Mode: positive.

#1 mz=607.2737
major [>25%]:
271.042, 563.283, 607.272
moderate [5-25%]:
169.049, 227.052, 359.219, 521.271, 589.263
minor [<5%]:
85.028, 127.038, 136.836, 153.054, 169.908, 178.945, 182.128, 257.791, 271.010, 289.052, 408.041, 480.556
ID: Likely formula C29H44O12 ([M+Na]+, ion C29H44NaO12+). Class: Prenol lipids. (p = 0.97). RT 649 s.
Assigned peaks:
85.028 C4H5O2+
127.038 C6H7O3+
153.054 C8H9O3+
169.049 C8H9O4+
227.052 C8H12NaO6+
271.042 C9H12NaO8+
359.219 C20H32NaO4+
521.271 C26H42NaO9+ (loss of C3H2O3)
607.272 precursor

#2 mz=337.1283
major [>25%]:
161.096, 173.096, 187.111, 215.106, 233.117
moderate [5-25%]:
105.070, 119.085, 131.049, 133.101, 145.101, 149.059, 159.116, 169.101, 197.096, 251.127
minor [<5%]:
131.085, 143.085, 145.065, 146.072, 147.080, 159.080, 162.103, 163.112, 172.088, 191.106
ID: Likely formula C17H20O7 ([M+H]+, ion C17H21O7+). (p = 0.96). RT 613 s.
Assigned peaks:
105.070 C8H9+
119.085 C9H11+
131.049 C9H7O+
131.085 C10H11+
133.101 C10H13+
143.085 C11H11+
145.065 C10H9O+
145.101 C11H13+
149.059 C9H9O2+
159.080 C11H11O+
159.116 C12H15+
161.096 C11H13O+
169.101 C13H13+
173.096 C12H13O+
187.111 C13H15O+
197.096 C14H13O+
215.106 C14H15O2+
233.117 C14H17O3+
251.127 C14H19O4+ (loss of C3H2O3)

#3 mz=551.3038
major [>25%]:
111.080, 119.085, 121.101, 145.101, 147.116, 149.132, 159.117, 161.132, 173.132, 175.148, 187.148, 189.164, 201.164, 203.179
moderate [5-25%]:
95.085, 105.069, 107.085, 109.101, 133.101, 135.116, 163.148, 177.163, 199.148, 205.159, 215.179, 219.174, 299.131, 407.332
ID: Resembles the [M+H]+ spectrum of a known compound (C=C(C)C1CCC2(C(=O)O)CCC3(C)C(CCC4C5(C)CCC(=O)C(C)(C)C5C(O)CC43C)C12, m/z 471.3469); the precursor differs by +O3S. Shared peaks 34, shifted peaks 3. That gives C30H46O7S ([M+H]+). Suggests sulfate added. The link is tentative. RT 654 s.
Assigned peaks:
95.085 C7H11+
105.069 C8H9+
107.085 C8H11+
109.101 C8H13+
119.085 C9H11+
121.101 C9H13+
133.101 C10H13+
135.116 C10H15+
145.101 C11H13+
147.116 C11H15+
149.132 C11H17+
159.117 C12H15+
161.132 C12H17+
163.148 C12H19+
173.132 C13H17+
175.148 C13H19+
177.163 C13H21+
187.148 C14H19+
189.164 C14H21+
199.148 C15H19+
201.164 C15H21+
203.179 C15H23+
205.159 C14H21O+
215.179 C16H23+
219.174 C15H23O+
299.131 C15H23O4S+

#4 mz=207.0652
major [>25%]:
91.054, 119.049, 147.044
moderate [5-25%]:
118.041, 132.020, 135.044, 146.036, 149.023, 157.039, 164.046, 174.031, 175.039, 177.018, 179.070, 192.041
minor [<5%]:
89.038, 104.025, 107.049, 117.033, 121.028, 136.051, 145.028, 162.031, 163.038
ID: The ion is C11H11O4+. Class: Cinnamic acids and derivatives. (p = 1.00). RT 599 s.
Assigned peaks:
89.038 C7H5+
91.054 C7H7+
118.041 C8H6O+•
119.049 C8H7O+ (loss of C3H4O3)
135.044 C8H7O2+ (loss of C3H4O2)
145.028 C9H5O2+ (loss of C2H6O2)
146.036 C9H6O2+•
147.044 C9H7O2+ (loss of C2H4O2)
149.023 C8H5O3+ (loss of C3H6O)
164.046 C9H8O3+•
174.031 C10H6O3+•
175.039 C10H7O3+ (loss of CH4O)
177.018 C9H5O4+ (loss of C2H6)
179.070 C10H11O3+ (loss of CO)
192.041 C10H8O4+•

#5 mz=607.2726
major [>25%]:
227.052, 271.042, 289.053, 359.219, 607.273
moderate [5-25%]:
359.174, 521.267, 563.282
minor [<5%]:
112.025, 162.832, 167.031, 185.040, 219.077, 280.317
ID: Likely formula C29H44O12 ([M+Na]+, ion C29H44NaO12+). Class: Prenol lipids. (p = 0.99). RT 683 s.
Assigned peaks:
219.077 C14H12NaO+
227.052 C8H12NaO6+
271.042 C9H12NaO8+
289.053 C9H14NaO9+
359.219 C20H32NaO4+
563.282 C28H44NaO10+ (loss of CO2)
607.273 precursor

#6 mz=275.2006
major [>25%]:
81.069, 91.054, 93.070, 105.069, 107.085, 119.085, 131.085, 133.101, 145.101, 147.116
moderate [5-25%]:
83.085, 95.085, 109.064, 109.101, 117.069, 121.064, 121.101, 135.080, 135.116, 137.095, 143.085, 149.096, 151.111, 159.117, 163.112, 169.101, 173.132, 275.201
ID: The ion is C18H27O2+. Class: Fatty Acyls. (p = 1.00). RT 692 s.
Assigned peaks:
81.069 C6H9+
83.085 C6H11+
91.054 C7H7+
93.070 C7H9+
95.085 C7H11+
105.069 C8H9+
107.085 C8H11+
109.064 C7H9O+
109.101 C8H13+
117.069 C9H9+
119.085 C9H11+
121.064 C8H9O+
121.101 C9H13+
131.085 C10H11+
133.101 C10H13+
135.080 C9H11O+
135.116 C10H15+
137.095 C9H13O+
143.085 C11H11+
145.101 C11H13+
147.116 C11H15+
149.096 C10H13O+
151.111 C10H15O+
159.117 C12H15+
163.112 C11H15O+
173.132 C13H17+
275.201 precursor

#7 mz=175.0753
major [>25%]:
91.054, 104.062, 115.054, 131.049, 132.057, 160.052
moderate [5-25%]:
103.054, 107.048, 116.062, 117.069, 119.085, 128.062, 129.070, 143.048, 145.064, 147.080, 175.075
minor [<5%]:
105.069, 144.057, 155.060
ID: The ion is C11H11O2+. (p = 1.00). RT 595 s.
Assigned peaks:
91.054 C7H7+ (loss of C4H4O2)
103.054 C8H7+ (loss of C3H4O2)
104.062 C8H8+•
107.048 C7H7O+ (loss of C4H4O)
115.054 C9H7+ (loss of C2H4O2)
117.069 C9H9+ (loss of C2H2O2)
119.085 C9H11+ (loss of C2O2)
128.062 C10H8+•
129.070 C10H9+ (loss of CH2O2)
131.049 C9H7O+ (loss of C2H4O)
132.057 C9H8O+•
143.048 C10H7O+ (loss of CH4O)
145.064 C10H9O+ (loss of CH2O)
147.080 C10H11O+ (loss of CO)
160.052 C10H8O2+•
175.075 precursor

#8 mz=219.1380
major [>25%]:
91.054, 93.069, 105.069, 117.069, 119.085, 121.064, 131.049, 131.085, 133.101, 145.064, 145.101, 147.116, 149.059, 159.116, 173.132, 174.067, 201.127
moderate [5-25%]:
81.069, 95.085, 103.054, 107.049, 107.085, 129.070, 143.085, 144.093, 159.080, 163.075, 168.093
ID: The ion is C14H19O2+. (p = 1.00). RT 627 s.
Assigned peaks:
81.069 C6H9+
91.054 C7H7+
93.069 C7H9+
95.085 C7H11+
103.054 C8H7+
105.069 C8H9+
107.049 C7H7O+
107.085 C8H11+
117.069 C9H9+
119.085 C9H11+
121.064 C8H9O+ (loss of C6H10O)
129.070 C10H9+ (loss of C4H10O2)
131.049 C9H7O+ (loss of C5H12O)
131.085 C10H11+ (loss of C4H8O2)
133.101 C10H13+ (loss of C4H6O2)
143.085 C11H11+ (loss of C3H8O2)
144.093 C11H12+•
145.064 C10H9O+ (loss of C4H10O)
145.101 C11H13+ (loss of C3H6O2)
147.116 C11H15+ (loss of C3H4O2)
149.059 C9H9O2+ (loss of C5H10)
159.080 C11H11O+ (loss of C3H8O)
159.116 C12H15+ (loss of C2H4O2)
163.075 C10H11O2+ (loss of C4H8)
168.093 C13H12+•
173.132 C13H17+ (loss of CH2O2)
201.127 C14H17O+ (loss of H2O)

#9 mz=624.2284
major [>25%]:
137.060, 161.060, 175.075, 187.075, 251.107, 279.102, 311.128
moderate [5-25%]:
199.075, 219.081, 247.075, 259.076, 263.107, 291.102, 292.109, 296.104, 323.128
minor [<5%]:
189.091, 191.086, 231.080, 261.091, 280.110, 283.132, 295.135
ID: Likely formula C29H34O14 ([M+NH4]+, ion C29H38NO14+). Class: 2-arylbenzofuran flavonoids. (p = 0.91). RT 596 s.
Candidates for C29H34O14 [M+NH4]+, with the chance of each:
COc1cc(C2Oc3c(OC)cc(C=CCOC4OC(COC(=O)CC(=O)O)C(O)C(O)C4O)cc3C2CO)ccc1O (in silico) 0.10
none of these 0.90
Assigned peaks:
137.060 C8H9O2+
161.060 C10H9O2+
175.075 C11H11O2+
187.075 C12H11O2+
189.091 C12H13O2+
199.075 C13H11O2+
247.075 C17H11O2+
251.107 C17H15O2+
263.107 C18H15O2+

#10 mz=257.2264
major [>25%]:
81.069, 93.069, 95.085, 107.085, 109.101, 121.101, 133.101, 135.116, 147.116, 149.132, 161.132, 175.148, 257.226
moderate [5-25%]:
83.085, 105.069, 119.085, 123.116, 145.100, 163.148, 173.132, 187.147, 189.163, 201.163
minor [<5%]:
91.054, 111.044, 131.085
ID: The ion is C19H29+. Class: Steroids and steroid derivatives. (p = 1.00). RT 621 s.
Candidates, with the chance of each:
Androstane-3,17-diol, CC12CCC3C(CCC4CC(O)CCC43C)C1CCC2O as [M+H-2H2O]+ 0.11
CC12CCCC1C1CC=C3CC(O)CCC3(C)C1CC2 as [M+H-H2O]+ 0.09
CC12CCCC=C1CCC1C2CCC2(C)C(O)CCC12 as [M+H-H2O]+ 0.09
none of these 0.71
Assigned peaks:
81.069 C6H9+
83.085 C6H11+
91.054 C7H7+
93.069 C7H9+
95.085 C7H11+
105.069 C8H9+
107.085 C8H11+
109.101 C8H13+
119.085 C9H11+
121.101 C9H13+
123.116 C9H15+
131.085 C10H11+
133.101 C10H13+
135.116 C10H15+
145.100 C11H13+
147.116 C11H15+
149.132 C11H17+
161.132 C12H17+ (loss of C7H12)
163.148 C12H19+ (loss of C7H10)
173.132 C13H17+ (loss of C6H12)
175.148 C13H19+ (loss of C6H10)
187.147 C14H19+ (loss of C5H10)
189.163 C14H21+ (loss of C5H8)
201.163 C15H21+ (loss of C4H8)
257.226 precursor

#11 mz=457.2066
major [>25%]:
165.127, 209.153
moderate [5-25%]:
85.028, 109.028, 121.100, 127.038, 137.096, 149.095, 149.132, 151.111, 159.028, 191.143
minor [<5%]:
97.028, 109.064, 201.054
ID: The ion is C22H33O10+. Class: Fatty Acyls. (p = 0.99). RT 595 s.
Assigned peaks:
85.028 C4H5O2+
109.028 C6H5O2+
121.100 C9H13+
127.038 C6H7O3+
137.096 C9H13O+
149.095 C10H13O+
149.132 C11H17+
151.111 C10H15O+
159.028 C6H7O5+
165.127 C11H17O+
191.143 C13H19O+
209.153 C13H21O2+

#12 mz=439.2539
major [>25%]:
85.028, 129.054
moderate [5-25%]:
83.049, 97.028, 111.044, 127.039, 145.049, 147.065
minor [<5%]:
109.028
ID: Likely formula C20H38O10 ([M+H]+, ion C20H39O10+). Class: Fatty Acyls. (p = 0.97). RT 619 s.
Candidates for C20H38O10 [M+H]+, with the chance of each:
CCCCCCCCOC1OC(CO)C(O)C(O)C1OC1OC(C)C(O)C(O)C1O 0.11
CCCCCCCCOC1OC(CO)C(OC2OC(C)C(O)C(O)C2O)C(O)C1O 0.04
CCCCCCCCOC1OC(COC2OC(C)C(O)C(O)C2O)C(O)C(O)C1O 0.04
CCCCCCCCOC1OC(CO)C(O)C(OC2OC(C)C(O)C(O)C2O)C1O 0.03
none of these 0.78
Assigned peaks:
83.049 C5H7O+
85.028 C4H5O2+
97.028 C5H5O2+
111.044 C6H7O2+
127.039 C6H7O3+
129.054 C6H9O3+
145.049 C6H9O4+
147.065 C6H11O4+

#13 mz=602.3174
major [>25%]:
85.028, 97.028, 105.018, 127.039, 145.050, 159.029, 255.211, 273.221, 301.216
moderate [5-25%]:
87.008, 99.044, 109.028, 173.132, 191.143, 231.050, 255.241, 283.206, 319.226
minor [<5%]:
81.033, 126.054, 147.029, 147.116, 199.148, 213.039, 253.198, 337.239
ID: Likely formula C29H44O12 ([M+NH4]+, ion C29H48NO12+). (p = 0.99). RT 649 s.
Assigned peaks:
81.033 C5H5O+
85.028 C4H5O2+
87.008 C3H3O3+
97.028 C5H5O2+
99.044 C5H7O2+
105.018 C3H5O4+
109.028 C6H5O2+
127.039 C6H7O3+
145.050 C6H9O4+
147.029 C5H7O5+
159.029 C6H7O5+
173.132 C13H17+
191.143 C13H19O+
255.211 C19H27+
273.221 C19H29O+
283.206 C20H27O+
301.216 C20H29O2+
319.226 C20H31O3+

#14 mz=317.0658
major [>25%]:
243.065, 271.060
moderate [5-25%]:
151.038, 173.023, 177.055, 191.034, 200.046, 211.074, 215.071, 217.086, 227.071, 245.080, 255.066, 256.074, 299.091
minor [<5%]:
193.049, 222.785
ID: The ion is C16H13O7+. (p = 1.00). RT 623 s.
Assigned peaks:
151.038 C8H7O3+
177.055 C10H9O3+
191.034 C10H7O4+
193.049 C10H9O4+
211.074 C14H11O2+
217.086 C13H13O3+ (loss of C3O4)
243.065 C14H11O4+ (loss of C2H2O3)
245.080 C14H13O4+ (loss of C2O3)
271.060 C15H11O5+ (loss of CH2O2)

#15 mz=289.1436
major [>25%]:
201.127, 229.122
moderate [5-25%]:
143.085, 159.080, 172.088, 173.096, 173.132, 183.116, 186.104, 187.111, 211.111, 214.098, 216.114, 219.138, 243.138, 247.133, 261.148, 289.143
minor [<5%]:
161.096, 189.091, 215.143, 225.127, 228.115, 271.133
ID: The ion is C17H21O4+. (p = 1.00). RT 639 s.
Assigned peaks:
143.085 C11H11+
159.080 C11H11O+
173.096 C12H13O+
173.132 C13H17+
183.116 C14H15+
187.111 C13H15O+
189.091 C12H13O2+
201.127 C14H17O+ (loss of C3H4O3)
211.111 C15H15O+ (loss of C2H6O3)
214.098 C14H14O2+•
219.138 C14H19O2+ (loss of C3H2O2)
229.122 C15H17O2+ (loss of C2H4O2)
243.138 C16H19O2+ (loss of CH2O2)
247.133 C15H19O3+ (loss of C2H2O)
261.148 C16H21O3+ (loss of CO)
271.133 C17H19O3+ (loss of H2O)
289.143 precursor

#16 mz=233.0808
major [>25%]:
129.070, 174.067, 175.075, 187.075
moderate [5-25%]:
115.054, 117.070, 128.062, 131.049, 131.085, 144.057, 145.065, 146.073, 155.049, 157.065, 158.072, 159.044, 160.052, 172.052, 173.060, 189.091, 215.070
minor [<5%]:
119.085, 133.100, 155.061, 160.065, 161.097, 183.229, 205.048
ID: Likely formula C13H12O4 ([M+H]+, ion C13H13O4+). (p = 0.75). RT 619 s.
Assigned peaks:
115.054 C9H7+
117.070 C9H9+
128.062 C10H8+•
129.070 C10H9+
131.049 C9H7O+
131.085 C10H11+
133.100 C10H13+ (loss of C3O4)
145.065 C10H9O+ (loss of C3H4O3)
155.049 C11H7O+ (loss of C2H6O3)
157.065 C11H9O+ (loss of C2H4O3)
158.072 C11H10O+•
159.044 C10H7O2+ (loss of C3H6O2)
160.052 C10H8O2+•
172.052 C11H8O2+•
173.060 C11H9O2+ (loss of C2H4O2)
174.067 C11H10O2+•
175.075 C11H11O2+ (loss of C2H2O2)
187.075 C12H11O2+ (loss of CH2O2)
189.091 C12H13O2+ (loss of CO2)
205.048 C11H9O4+ (loss of C2H4)
215.070 C13H11O3+ (loss of H2O)

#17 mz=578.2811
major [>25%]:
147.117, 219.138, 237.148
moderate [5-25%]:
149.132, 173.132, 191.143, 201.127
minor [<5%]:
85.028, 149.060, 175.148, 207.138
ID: Likely formula C26H40O13 ([M+NH4]+, ion C26H44NO13+). (p = 0.99). RT 628 s.
Assigned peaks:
147.117 C11H15+
149.132 C11H17+
173.132 C13H17+
191.143 C13H19O+
201.127 C14H17O+
219.138 C14H19O2+
237.148 C14H21O3+

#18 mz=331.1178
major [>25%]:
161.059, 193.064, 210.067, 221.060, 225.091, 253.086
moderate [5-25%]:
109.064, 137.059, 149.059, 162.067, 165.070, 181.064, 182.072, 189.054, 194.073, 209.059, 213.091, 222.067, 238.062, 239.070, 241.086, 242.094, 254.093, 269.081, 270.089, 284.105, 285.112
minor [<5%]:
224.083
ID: Likely formula C18H18O6 ([M+H]+, ion C18H19O6+). (p = 0.95). RT 665 s.
Candidates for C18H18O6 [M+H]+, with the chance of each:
Ficusal, COc1cc(C2Oc3c(OC)cc(C=O)cc3C2CO)ccc1O 0.34
COc1cc(O)cc(C2Oc3c(OC)cc(C=O)cc3C2CO)c1 0.05
3,4-bis(4-hydroxy-3-methoxyphenyl)oxolan-2-one, COc1cc(C2COC(=O)C2c2ccc(O)c(OC)c2)ccc1O 0.05
none of these 0.56
Assigned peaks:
109.064 C7H9O+
137.059 C8H9O2+
149.059 C9H9O2+
161.059 C10H9O2+
165.070 C13H9+
181.064 C13H9O+
189.054 C11H9O3+
193.064 C14H9O+
209.059 C14H9O2+
210.067 C14H10O2+•
213.091 C14H13O2+
221.060 C15H9O2+
222.067 C15H10O2+•
225.091 C15H13O2+
238.062 C15H10O3+•
239.070 C15H11O3+ (loss of C3H8O3)
241.086 C15H13O3+ (loss of C3H6O3)
253.086 C16H13O3+ (loss of C2H6O3)
254.093 C16H14O3+•
269.081 C16H13O4+ (loss of C2H6O2)
270.089 C16H14O4+•
285.112 C17H17O4+ (loss of CH2O2)

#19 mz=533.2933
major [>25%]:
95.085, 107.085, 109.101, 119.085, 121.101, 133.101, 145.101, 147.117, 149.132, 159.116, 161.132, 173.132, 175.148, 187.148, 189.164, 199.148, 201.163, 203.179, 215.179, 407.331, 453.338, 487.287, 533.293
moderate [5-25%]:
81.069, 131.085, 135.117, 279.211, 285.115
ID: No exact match. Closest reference: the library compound, C=C(C)C1CCC2(C(=O)O)CCC3(C)C(CCC4C5(C)CCC(=O)C(C)(C)C5C(O)CC43C)C12 ([M+H-H2O]+ 453.3363), shifted by +79.9568 (+O3S). 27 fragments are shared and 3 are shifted. That gives C30H45O6S+. The link is tentative. RT 654 s.
Assigned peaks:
81.069 C6H9+
107.085 C8H11+
109.101 C8H13+
119.085 C9H11+
121.101 C9H13+
131.085 C10H11+
133.101 C10H13+
135.117 C10H15+
145.101 C11H13+
147.117 C11H15+
149.132 C11H17+
159.116 C12H15+
161.132 C12H17+
173.132 C13H17+
175.148 C13H19+
187.148 C14H19+
189.164 C14H21+
201.163 C15H21+
203.179 C15H23+
215.179 C16H23+
285.115 C14H21O4S+
407.331 C29H43O+
487.287 C29H43O4S+ (loss of CH2O2)
533.293 precursor

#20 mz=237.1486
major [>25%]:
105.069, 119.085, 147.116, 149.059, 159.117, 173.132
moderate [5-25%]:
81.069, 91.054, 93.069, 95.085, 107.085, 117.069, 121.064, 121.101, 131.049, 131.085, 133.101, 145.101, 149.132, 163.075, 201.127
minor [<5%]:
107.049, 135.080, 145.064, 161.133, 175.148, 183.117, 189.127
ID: The ion is C14H21O3+. (p = 1.00). RT 628 s.
Assigned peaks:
81.069 C6H9+
91.054 C7H7+
93.069 C7H9+
95.085 C7H11+
105.069 C8H9+
107.085 C8H11+
117.069 C9H9+
119.085 C9H11+
121.064 C8H9O+
121.101 C9H13+
131.085 C10H11+
133.101 C10H13+
145.101 C11H13+ (loss of C3H8O3)
147.116 C11H15+ (loss of C3H6O3)
149.059 C9H9O2+ (loss of C5H12O)
149.132 C11H17+ (loss of C3H4O3)
159.117 C12H15+ (loss of C2H6O3)
163.075 C10H11O2+ (loss of C4H10O)
173.132 C13H17+ (loss of CH2O2 + H2O)
175.148 C13H19+ (loss of CH2O3)
189.127 C13H17O+ (loss of CH4O2)
201.127 C14H17O+ (loss of 2 H2O)

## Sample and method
Organism or sample type: Sorghum bicolor
Instrument: Orbitrap Fusion
Material: root
Strain: accession PI29
Method: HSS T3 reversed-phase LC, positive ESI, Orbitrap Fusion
Title: Sorghum Root Metabolomics
